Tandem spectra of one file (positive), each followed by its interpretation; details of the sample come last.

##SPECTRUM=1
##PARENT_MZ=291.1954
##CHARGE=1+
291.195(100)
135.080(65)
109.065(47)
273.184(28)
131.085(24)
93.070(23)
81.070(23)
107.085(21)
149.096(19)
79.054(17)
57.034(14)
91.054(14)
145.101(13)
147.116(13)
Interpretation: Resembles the [M+H-H2O]+ spectrum of FA 18:3;O (m/z 277.2162); the precursor differs by +O -H2. Ion formula C18H27O3+. The formula is firmer than the structure. tR 4.5 min.
Annotated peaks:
79.054 = C6H7+
81.070 = C6H9+
91.054 = C7H7+
93.070 = C7H9+
107.085 = C8H11+
109.065 = C7H9O+
131.085 = C10H11+
135.080 = C9H11O+
145.101 = C11H13+
147.116 = C11H15+
149.096 = C10H13O+
273.184 = C18H25O2+ loss of H2O
291.195 = C18H27O3+ precursor

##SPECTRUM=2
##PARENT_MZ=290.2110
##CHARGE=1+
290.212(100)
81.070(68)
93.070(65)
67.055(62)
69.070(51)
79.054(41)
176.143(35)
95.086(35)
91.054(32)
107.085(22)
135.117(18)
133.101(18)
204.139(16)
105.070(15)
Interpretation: Ion formula C18H28NO2+; adduct and structure open. tR 5.9 min.
Annotated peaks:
67.055 = C5H7+
69.070 = C5H9+
79.054 = C6H7+
81.070 = C6H9+
91.054 = C7H7+
93.070 = C7H9+
95.086 = C7H11+
105.070 = C8H9+
107.085 = C8H11+
133.101 = C10H13+
135.117 = C10H15+
176.143 = C12H18N+
204.139 = C13H18NO+ loss of C5H10O
290.212 = C18H28NO2+ precursor

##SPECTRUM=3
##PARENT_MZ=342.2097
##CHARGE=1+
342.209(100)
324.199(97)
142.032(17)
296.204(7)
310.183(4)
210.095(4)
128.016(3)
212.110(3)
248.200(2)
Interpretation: Ion C18H32NO3S+, likely [M+H]+ of C18H31NO3S; structure open. tR 7.2 min.
Annotated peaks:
142.032 = C6H8NOS+
296.204 = C17H30NOS+ loss of CH2O2
324.199 = C18H30NO2S+ loss of H2O
342.209 = C18H32NO3S+ precursor
Structure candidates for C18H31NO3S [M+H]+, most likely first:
O=C(O)CCCCCCCCCCCCCCc1nc(O)cs1 (in silico): 0.07
O=C(O)CCCCCCCCCCCCCCc1cc(=O)[nH]s1 (in silico): 0.03
none of these: 0.90

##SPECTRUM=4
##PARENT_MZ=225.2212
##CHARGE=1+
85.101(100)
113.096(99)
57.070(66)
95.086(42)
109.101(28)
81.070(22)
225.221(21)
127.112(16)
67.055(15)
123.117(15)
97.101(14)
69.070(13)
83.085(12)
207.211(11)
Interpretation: Ion formula C15H29O+; adduct and structure open. tR 6.5 min.
Annotated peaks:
57.070 = C4H9+
67.055 = C5H7+
69.070 = C5H9+
81.070 = C6H9+
83.085 = C6H11+
85.101 = C6H13+
95.086 = C7H11+
97.101 = C7H13+
109.101 = C8H13+
113.096 = C7H13O+
123.117 = C9H15+
127.112 = C8H15O+ loss of C7H14
207.211 = C15H27+ loss of H2O
225.221 = C15H29O+ precursor

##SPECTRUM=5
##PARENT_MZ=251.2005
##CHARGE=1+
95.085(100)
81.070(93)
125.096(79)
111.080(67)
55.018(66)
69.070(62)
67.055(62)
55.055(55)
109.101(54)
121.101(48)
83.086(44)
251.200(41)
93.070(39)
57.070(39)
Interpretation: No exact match. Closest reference: FA 16:1 ([M+H-H2O]+ 237.2213), shifted by +13.9793 (+O -H2). That gives C16H27O2+. Likely change: CH2 oxidized to a carbonyl. The scaffold is a hypothesis. tR 6.2 min.
Annotated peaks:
55.055 = C4H7+
57.070 = C4H9+
67.055 = C5H7+
69.070 = C5H9+
81.070 = C6H9+
83.086 = C6H11+
93.070 = C7H9+
95.085 = C7H11+
109.101 = C8H13+
111.080 = C7H11O+
121.101 = C9H13+
125.096 = C8H13O+
251.200 = C16H27O2+ precursor

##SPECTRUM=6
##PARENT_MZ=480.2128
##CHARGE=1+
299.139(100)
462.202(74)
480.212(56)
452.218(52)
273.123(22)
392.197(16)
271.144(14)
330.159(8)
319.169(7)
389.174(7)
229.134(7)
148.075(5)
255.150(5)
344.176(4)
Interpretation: Ion C26H30N3O6+, likely [M+H]+ of C26H29N3O6; structure open. tR 5.2 min.
Annotated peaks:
148.075 = C9H10NO+
229.134 = C14H17N2O+
271.144 = C16H19N2O2+
273.123 = C15H17N2O3+
299.139 = C17H19N2O3+
319.169 = C22H23O2+
344.176 = C22H22N3O+
389.174 = C25H25O4+ loss of CH5N3O2
392.197 = C23H26N3O3+ loss of C3H4O3
452.218 = C25H30N3O5+ loss of CO
462.202 = C26H28N3O5+ loss of H2O
480.212 = C26H30N3O6+ precursor
Structure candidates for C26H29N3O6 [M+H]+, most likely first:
C=CC1=C(C)C(=Cc2[nH]c(Cc3[nH]c(C=O)c(C)c3CCC(=O)O)c(CCC(=O)O)c2C)NC1=O: 0.12
C=CC1=C(C)C(=O)NC1=Cc1[nH]c(Cc2[nH]c(C=O)c(C)c2CCC(=O)O)c(CCC(=O)O)c1C: 0.06
none of these: 0.82

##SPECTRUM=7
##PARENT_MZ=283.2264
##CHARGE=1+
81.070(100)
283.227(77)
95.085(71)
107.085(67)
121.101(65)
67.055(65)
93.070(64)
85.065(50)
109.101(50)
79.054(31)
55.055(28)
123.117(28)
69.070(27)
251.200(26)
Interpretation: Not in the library, but it fragments like FA 18:2 offset by +1.9793 = +O -CH2. Likely C17H30O3, observed as [M+H]+. Treat the relationship as a lead only. tR 6.3 min.
Annotated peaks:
55.055 = C4H7+
67.055 = C5H7+
69.070 = C5H9+
79.054 = C6H7+
81.070 = C6H9+
85.065 = C5H9O+
93.070 = C7H9+
95.085 = C7H11+
107.085 = C8H11+
109.101 = C8H13+
121.101 = C9H13+
123.117 = C9H15+
283.227 = C17H31O3+ precursor

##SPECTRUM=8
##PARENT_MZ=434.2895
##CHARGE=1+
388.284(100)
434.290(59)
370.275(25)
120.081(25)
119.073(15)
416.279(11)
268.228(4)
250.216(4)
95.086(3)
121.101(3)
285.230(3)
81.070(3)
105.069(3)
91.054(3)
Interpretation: Ion formula C25H40NO5+; adduct and structure open. tR 5.0 min.
Annotated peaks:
119.073 = C8H9N+•
120.081 = C8H10N+
370.275 = C24H36NO2+ loss of CH2O2 + H2O
388.284 = C24H38NO3+ loss of CH2O2
416.279 = C25H38NO4+ loss of H2O
434.290 = C25H40NO5+ precursor

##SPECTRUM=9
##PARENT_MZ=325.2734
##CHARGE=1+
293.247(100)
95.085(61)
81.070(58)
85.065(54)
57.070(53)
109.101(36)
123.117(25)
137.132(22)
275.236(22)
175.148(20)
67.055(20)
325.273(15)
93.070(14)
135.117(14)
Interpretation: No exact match. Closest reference: FA 18:1;O methyl ester ([M+H-H2O]+ 295.2632), shifted by +30.0106 (+CH2O). Ion formula C20H37O3+. The formula is firmer than the structure. tR 6.2 min.
Annotated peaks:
57.070 = C4H9+
67.055 = C5H7+
81.070 = C6H9+
85.065 = C5H9O+
93.070 = C7H9+
95.085 = C7H11+
109.101 = C8H13+
123.117 = C9H15+
135.117 = C10H15+
137.132 = C10H17+
175.148 = C13H19+
275.236 = C19H31O+ loss of CH6O2
293.247 = C19H33O2+ loss of CH4O
325.273 = C20H37O3+ precursor

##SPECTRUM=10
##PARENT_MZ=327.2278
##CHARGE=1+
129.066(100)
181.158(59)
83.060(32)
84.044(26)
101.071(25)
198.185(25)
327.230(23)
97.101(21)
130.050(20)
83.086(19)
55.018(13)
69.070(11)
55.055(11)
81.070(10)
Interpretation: Ion formula C17H31N2O4+; adduct and structure open. tR 5.3 min.
Annotated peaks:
55.018 = C3H3O+
55.055 = C4H7+
69.070 = C5H9+
81.070 = C6H9+
83.060 = C4H7N2+
83.086 = C6H11+
84.044 = C4H6NO+
97.101 = C7H13+
101.071 = C4H9N2O+
129.066 = C5H9N2O2+
130.050 = C5H8NO3+
181.158 = C12H21O+
198.185 = C12H24NO+
327.230 = C17H31N2O4+ precursor

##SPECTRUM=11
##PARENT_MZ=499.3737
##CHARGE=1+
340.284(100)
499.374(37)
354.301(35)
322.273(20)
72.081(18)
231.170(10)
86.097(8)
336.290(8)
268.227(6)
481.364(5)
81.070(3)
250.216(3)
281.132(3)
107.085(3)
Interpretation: Ion C27H51N2O6+, likely [M+H]+ of C27H50N2O6; structure open. tR 5.3 min.
Annotated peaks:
72.081 = C4H10N+
86.097 = C5H12N+
231.170 = C11H23N2O3+
268.227 = C16H30NO2+
322.273 = C20H36NO2+
336.290 = C21H38NO2+
340.284 = C20H38NO3+
354.301 = C21H40NO3+
481.364 = C27H49N2O5+ loss of H2O
499.374 = C27H51N2O6+ precursor

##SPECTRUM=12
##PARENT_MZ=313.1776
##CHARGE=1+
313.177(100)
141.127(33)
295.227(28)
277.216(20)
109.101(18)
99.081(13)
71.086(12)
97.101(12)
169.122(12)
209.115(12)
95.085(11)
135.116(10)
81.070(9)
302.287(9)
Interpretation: Ion formula C18H26NaO3+; adduct and structure open. Another ion of the same compound would help confirm this. tR 4.8 min.
Annotated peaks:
71.086 = C5H11+
81.070 = C6H9+
95.085 = C7H11+
97.101 = C7H13+
99.081 = C6H11O+
109.101 = C8H13+
135.116 = C10H15+
141.127 = C9H17O+
169.122 = C10H17O2+
209.115 = C10H18NaO3+
313.177 = C18H26NaO3+ precursor

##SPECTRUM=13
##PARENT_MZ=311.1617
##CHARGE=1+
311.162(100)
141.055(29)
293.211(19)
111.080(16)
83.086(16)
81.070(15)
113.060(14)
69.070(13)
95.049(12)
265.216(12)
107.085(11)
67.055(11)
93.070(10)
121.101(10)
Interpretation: Ion formula C18H24NaO3+; adduct and structure open. Another ion of the same compound would help confirm this. tR 4.8 min.
Annotated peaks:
67.055 = C5H7+
69.070 = C5H9+
81.070 = C6H9+
83.086 = C6H11+
93.070 = C7H9+
95.049 = C6H7O+
107.085 = C8H11+
111.080 = C7H11O+
113.060 = C6H9O2+
121.101 = C9H13+
141.055 = C7H9O3+
311.162 = C18H24NaO3+ precursor

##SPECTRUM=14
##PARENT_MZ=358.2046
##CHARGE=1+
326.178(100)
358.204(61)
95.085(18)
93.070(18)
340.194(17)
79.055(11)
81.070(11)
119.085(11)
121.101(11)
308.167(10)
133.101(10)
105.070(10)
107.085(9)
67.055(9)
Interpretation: Ion C18H32NO4S+, likely [M+H]+ of C18H31NO4S; structure open. tR 4.6 min.
Annotated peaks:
67.055 = C5H7+
79.055 = C6H7+
81.070 = C6H9+
93.070 = C7H9+
95.085 = C7H11+
105.070 = C8H9+
107.085 = C8H11+
119.085 = C9H11+
121.101 = C9H13+
133.101 = C10H13+
326.178 = C17H28NO3S+ loss of CH4O
340.194 = C18H30NO3S+ loss of H2O
358.204 = C18H32NO4S+ precursor

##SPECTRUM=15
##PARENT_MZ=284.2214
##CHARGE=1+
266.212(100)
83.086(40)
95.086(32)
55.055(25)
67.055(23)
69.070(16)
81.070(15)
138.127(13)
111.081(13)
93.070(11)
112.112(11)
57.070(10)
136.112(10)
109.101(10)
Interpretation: Ion C16H30NO3+, likely [M+H]+ of C16H29NO3; structure open. tR 6.0 min.
Annotated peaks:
55.055 = C4H7+
57.070 = C4H9+
67.055 = C5H7+
69.070 = C5H9+
81.070 = C6H9+
83.086 = C6H11+
93.070 = C7H9+
95.086 = C7H11+
109.101 = C8H13+
111.081 = C7H11O+
112.112 = C7H14N+
136.112 = C9H14N+
138.127 = C9H16N+
266.212 = C16H28NO2+ loss of H2O

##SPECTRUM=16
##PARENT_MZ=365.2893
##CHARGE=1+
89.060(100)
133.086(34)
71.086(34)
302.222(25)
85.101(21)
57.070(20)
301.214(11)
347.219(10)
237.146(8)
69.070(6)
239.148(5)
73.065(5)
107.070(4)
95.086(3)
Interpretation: Ion C19H41O6+, likely [M+H]+ of C19H40O6; structure open. tR 5.9 min.
Annotated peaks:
57.070 = C4H9+
69.070 = C5H9+
71.086 = C5H11+
73.065 = C4H9O+
85.101 = C6H13+
89.060 = C4H9O2+
107.070 = C4H11O3+
133.086 = C6H13O3+
239.148 = C10H23O6+
Structure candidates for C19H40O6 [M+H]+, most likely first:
3,6,9,12,15-Pentaoxatetracosan-1-ol, CCCCCCCCCOCCOCCOCCOCCOCCO: 0.30
CC(C)CCCCCCOCCOCCOCCOCCOCCO: 0.12
CCCCCC(C)CCOCCOCCOCCOCCOCCO: 0.04
CCC(C)CCCCCOCCOCCOCCOCCOCCO: 0.04
none of these: 0.50

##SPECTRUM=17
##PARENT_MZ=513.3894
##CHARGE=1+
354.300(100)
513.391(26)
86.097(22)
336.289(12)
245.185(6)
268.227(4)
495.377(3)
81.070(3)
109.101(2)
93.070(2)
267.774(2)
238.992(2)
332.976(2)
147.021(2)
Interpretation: Ion C28H53N2O6+, likely [M+H]+ of C28H52N2O6; structure open. Class: Carboxylic acids and derivatives. tR 5.5 min.
Annotated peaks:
86.097 = C5H12N+
245.185 = C12H25N2O3+
268.227 = C16H30NO2+
336.289 = C21H38NO2+
354.300 = C21H40NO3+
513.391 = C28H53N2O6+ precursor

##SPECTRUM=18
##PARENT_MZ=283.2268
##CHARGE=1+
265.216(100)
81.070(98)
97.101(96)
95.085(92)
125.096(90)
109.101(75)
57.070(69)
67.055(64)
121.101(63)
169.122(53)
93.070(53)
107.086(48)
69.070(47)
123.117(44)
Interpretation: Level 3: related to FA 18:2;O, with -CH2 (-14.0157 Da). So [M+H]+ of C17H30O3. Suggests one CH2 fewer (demethylated form or lower homolog). The link is tentative. tR 6.0 min.
Annotated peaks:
57.070 = C4H9+
67.055 = C5H7+
69.070 = C5H9+
81.070 = C6H9+
93.070 = C7H9+
95.085 = C7H11+
97.101 = C7H13+
107.086 = C8H11+
109.101 = C8H13+
121.101 = C9H13+
123.117 = C9H15+
125.096 = C8H13O+
265.216 = C17H29O2+ loss of H2O

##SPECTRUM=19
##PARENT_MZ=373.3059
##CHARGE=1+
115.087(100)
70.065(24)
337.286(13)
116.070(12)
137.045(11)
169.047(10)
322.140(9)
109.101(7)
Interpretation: Ion C20H41N2O4+, likely [M+H]+ of C20H40N2O4; structure open. tR 5.2 min.
Annotated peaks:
70.065 = C4H8N+
109.101 = C8H13+
115.087 = C5H11N2O+
116.070 = C5H10NO2+
337.286 = C20H37N2O2+ loss of 2 H2O

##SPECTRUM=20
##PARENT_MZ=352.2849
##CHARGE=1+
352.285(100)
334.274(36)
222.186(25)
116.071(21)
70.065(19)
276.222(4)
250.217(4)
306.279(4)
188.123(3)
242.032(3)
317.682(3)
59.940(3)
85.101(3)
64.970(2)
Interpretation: Ion formula C21H38NO3+; adduct and structure open. tR 7.4 min.
Annotated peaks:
70.065 = C4H8N+
85.101 = C6H13+
116.071 = C5H10NO2+
222.186 = C14H24NO+
306.279 = C20H36NO+ loss of CH2O2
334.274 = C21H36NO2+ loss of H2O
352.285 = C21H38NO3+ precursor

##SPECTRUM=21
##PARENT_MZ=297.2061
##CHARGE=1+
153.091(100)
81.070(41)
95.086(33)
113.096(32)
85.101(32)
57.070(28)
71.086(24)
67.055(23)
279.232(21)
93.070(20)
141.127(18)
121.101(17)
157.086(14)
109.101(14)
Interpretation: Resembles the [M+H]+ spectrum of FA 18:3;O (m/z 295.2268); the precursor differs by +O -CH2. That gives C17H28O4 ([M+H]+). The formula is firmer than the structure. tR 6.0 min.
Annotated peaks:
57.070 = C4H9+
67.055 = C5H7+
71.086 = C5H11+
81.070 = C6H9+
85.101 = C6H13+
93.070 = C7H9+
95.086 = C7H11+
109.101 = C8H13+
113.096 = C7H13O+
121.101 = C9H13+
153.091 = C9H13O2+

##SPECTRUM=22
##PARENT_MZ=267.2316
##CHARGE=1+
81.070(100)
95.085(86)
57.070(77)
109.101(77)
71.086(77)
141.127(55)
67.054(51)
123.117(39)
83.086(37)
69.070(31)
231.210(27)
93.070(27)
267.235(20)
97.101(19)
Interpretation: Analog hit: 8-hydroxy-8-(3-octyloxiran-2-yl)octanoic acid | CCCCCCCCC1OC1C(O)CCCCCCC(=O)O | [M+H-2H2O]+ | delta -12.0000 | -C. That gives C17H31O2+. tR 6.9 min.
Annotated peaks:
57.070 = C4H9+
67.054 = C5H7+
69.070 = C5H9+
71.086 = C5H11+
81.070 = C6H9+
83.086 = C6H11+
93.070 = C7H9+
95.085 = C7H11+
97.101 = C7H13+
109.101 = C8H13+
123.117 = C9H15+
141.127 = C9H17O+
231.210 = C17H27+ loss of 2 H2O

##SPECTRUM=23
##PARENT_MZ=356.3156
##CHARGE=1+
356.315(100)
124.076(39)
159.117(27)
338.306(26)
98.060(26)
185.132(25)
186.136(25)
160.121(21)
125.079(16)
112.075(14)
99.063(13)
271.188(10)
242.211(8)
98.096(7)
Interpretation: Ion formula C21H42NO3+; adduct and structure open. tR 4.9 min.
Annotated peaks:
98.060 = C5H8NO+
98.096 = C6H12N+
112.075 = C6H10NO+
124.076 = C7H10NO+
159.117 = C12H15+
185.132 = C14H17+
242.211 = C14H28NO2+
338.306 = C21H40NO2+ loss of H2O
356.315 = C21H42NO3+ precursor

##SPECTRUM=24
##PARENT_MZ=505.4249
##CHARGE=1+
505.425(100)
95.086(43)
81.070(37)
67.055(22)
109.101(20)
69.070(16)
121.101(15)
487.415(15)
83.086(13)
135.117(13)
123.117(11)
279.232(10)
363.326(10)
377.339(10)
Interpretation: Ion formula C32H57O4+; adduct and structure open. tR 6.0 min.
Annotated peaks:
67.055 = C5H7+
69.070 = C5H9+
81.070 = C6H9+
83.086 = C6H11+
95.086 = C7H11+
109.101 = C8H13+
121.101 = C9H13+
123.117 = C9H15+
135.117 = C10H15+
279.232 = C18H31O2+
363.326 = C24H43O2+
487.415 = C32H55O3+ loss of H2O
505.425 = C32H57O4+ precursor

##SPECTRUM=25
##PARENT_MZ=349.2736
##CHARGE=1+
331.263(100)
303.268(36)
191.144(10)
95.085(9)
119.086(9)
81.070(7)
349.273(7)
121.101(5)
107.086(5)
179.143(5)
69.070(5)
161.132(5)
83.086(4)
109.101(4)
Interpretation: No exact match. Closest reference: Prostaglandin A1, CCCCCC(O)C=CC1C=CC(=O)C1CCCCCCC(=O)O ([M+H-H2O]+ 319.2268), shifted by +30.0470 (+C2H6). Ion formula C22H37O3+. The link is tentative. tR 6.0 min.
Annotated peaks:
69.070 = C5H9+
81.070 = C6H9+
83.086 = C6H11+
95.085 = C7H11+
107.086 = C8H11+
109.101 = C8H13+
119.086 = C9H11+
121.101 = C9H13+
161.132 = C12H17+
191.144 = C13H19O+
303.268 = C21H35O+ loss of CH2O2
331.263 = C22H35O2+ loss of H2O
349.273 = C22H37O3+ precursor

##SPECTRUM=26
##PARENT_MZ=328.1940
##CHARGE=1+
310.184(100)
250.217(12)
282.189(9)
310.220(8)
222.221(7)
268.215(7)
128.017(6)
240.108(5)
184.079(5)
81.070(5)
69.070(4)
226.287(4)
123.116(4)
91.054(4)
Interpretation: Ion formula C17H30NO3S+; adduct and structure open. tR 6.1 min.
Annotated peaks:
69.070 = C5H9+
81.070 = C6H9+
128.017 = C5H6NOS+
184.079 = C9H14NOS+
222.221 = C15H28N+
250.217 = C16H28NO+ loss of CH2O2S
282.189 = C16H28NOS+ loss of CH2O2
310.184 = C17H28NO2S+ loss of H2O

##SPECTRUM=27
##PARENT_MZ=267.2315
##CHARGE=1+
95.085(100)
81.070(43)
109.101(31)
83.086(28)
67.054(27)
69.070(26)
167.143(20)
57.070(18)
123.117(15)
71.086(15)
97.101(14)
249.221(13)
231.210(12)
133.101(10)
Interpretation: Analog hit: 8-hydroxy-8-(3-octyloxiran-2-yl)octanoic acid | CCCCCCCCC1OC1C(O)CCCCCCC(=O)O | [M+H-2H2O]+ | delta -12.0000 | -C. Ion formula C17H31O2+. Treat the relationship as a lead only. tR 5.7 min.
Annotated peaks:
57.070 = C4H9+
67.054 = C5H7+
69.070 = C5H9+
71.086 = C5H11+
81.070 = C6H9+
83.086 = C6H11+
95.085 = C7H11+
97.101 = C7H13+
109.101 = C8H13+
123.117 = C9H15+
133.101 = C10H13+
231.210 = C17H27+ loss of 2 H2O
249.221 = C17H29O+ loss of H2O

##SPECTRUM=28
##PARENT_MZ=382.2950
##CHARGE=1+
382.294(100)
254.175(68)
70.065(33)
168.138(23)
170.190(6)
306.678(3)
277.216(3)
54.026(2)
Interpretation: Ion formula probably C22H40NO4+. tR 4.8 min.
Annotated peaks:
70.065 = C4H8N+
168.138 = C10H18NO+
170.190 = C11H24N+
254.175 = C14H24NO3+
277.216 = C18H29O2+
382.294 = C22H40NO4+ precursor

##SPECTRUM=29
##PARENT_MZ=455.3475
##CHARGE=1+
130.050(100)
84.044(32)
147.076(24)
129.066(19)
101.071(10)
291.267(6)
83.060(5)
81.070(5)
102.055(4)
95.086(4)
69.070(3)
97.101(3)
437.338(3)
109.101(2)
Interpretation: Ion C25H47N2O5+, likely [M+H]+ of C25H46N2O5; structure open. tR 6.9 min.
Annotated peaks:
81.070 = C6H9+
83.060 = C4H7N2+
84.044 = C4H6NO+
101.071 = C4H9N2O+
129.066 = C5H9N2O2+
130.050 = C5H8NO3+
147.076 = C5H11N2O3+
291.267 = C20H35O+

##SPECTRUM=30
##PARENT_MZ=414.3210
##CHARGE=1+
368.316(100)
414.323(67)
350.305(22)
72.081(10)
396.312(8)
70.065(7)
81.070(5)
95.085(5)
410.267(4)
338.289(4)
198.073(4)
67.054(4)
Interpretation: Ion C23H44NO5+, likely [M+H]+ of C23H43NO5; structure open. tR 5.1 min.
Annotated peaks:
70.065 = C4H8N+
72.081 = C4H10N+
81.070 = C6H9+
95.085 = C7H11+
350.305 = C22H40NO2+ loss of CH2O2 + H2O
368.316 = C22H42NO3+ loss of CH2O2
414.323 = C23H44NO5+ precursor
Structure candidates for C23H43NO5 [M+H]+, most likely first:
CC(C)CC(NC(=O)CCCCCCCCCCCCCCCC(=O)O)C(=O)O (in silico): 0.12
CCC(C)C(NC(=O)CCCCCCCCCCCCCCCC(=O)O)C(=O)O (in silico): 0.04
none of these: 0.84

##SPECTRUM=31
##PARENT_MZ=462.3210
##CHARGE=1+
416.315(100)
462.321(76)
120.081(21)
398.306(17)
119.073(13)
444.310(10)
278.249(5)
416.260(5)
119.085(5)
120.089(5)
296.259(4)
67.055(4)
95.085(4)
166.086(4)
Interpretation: Ion formula C27H44NO5+; adduct and structure open. tR 5.6 min.
Annotated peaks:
67.055 = C5H7+
95.085 = C7H11+
119.073 = C8H9N+•
119.085 = C9H11+
120.081 = C8H10N+
278.249 = C18H32NO+
296.259 = C18H34NO2+
398.306 = C26H40NO2+ loss of CH2O2 + H2O
416.315 = C26H42NO3+ loss of CH2O2
444.310 = C27H42NO4+ loss of H2O
462.321 = C27H44NO5+ precursor

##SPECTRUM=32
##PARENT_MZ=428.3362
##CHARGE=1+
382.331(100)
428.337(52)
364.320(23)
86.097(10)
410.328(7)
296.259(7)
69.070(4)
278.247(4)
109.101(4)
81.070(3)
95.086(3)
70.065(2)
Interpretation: Ion C24H46NO5+, likely [M+H]+ of C24H45NO5; structure open. tR 5.3 min.
Annotated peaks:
69.070 = C5H9+
86.097 = C5H12N+
364.320 = C23H42NO2+ loss of CH2O2 + H2O
382.331 = C23H44NO3+ loss of CH2O2
428.337 = C24H46NO5+ precursor
Structure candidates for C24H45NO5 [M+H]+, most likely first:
CCC(C)C(NC(=O)CCCCCCCCCCCCCCCCC(=O)O)C(=O)O (in silico): 0.16
CC(C)CC(NC(=O)CCCCCCCCCCCCCCCCC(=O)O)C(=O)O (in silico): 0.04
none of these: 0.80

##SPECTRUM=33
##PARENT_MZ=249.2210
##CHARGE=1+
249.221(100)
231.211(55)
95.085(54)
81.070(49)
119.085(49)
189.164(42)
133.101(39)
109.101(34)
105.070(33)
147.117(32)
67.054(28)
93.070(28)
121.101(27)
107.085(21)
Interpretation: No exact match. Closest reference: FA 18:3 ([M+H-H2O]+ 261.2213), shifted by -12.0000 (-C). Ion formula C17H29O+. The link is tentative. tR 5.7 min.
Annotated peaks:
67.054 = C5H7+
81.070 = C6H9+
93.070 = C7H9+
95.085 = C7H11+
105.070 = C8H9+
107.085 = C8H11+
109.101 = C8H13+
119.085 = C9H11+
121.101 = C9H13+
133.101 = C10H13+
147.117 = C11H15+
189.164 = C14H21+ loss of C3H8O
231.211 = C17H27+ loss of H2O
249.221 = C17H29O+ precursor

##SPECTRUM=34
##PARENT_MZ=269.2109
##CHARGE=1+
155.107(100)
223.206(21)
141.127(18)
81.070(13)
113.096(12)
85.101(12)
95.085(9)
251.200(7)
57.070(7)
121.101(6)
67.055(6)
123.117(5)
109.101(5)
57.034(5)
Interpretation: Ion formula C16H29O3+; adduct and structure open. tR 6.1 min.
Annotated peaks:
57.034 = C3H5O+
57.070 = C4H9+
67.055 = C5H7+
81.070 = C6H9+
85.101 = C6H13+
95.085 = C7H11+
109.101 = C8H13+
113.096 = C7H13O+
121.101 = C9H13+
123.117 = C9H15+
141.127 = C9H17O+
155.107 = C9H15O2+
223.206 = C15H27O+ loss of CH2O2
251.200 = C16H27O2+ loss of H2O

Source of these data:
Source given for the study: environmental samples
Acquired on: Q Exactive
Method: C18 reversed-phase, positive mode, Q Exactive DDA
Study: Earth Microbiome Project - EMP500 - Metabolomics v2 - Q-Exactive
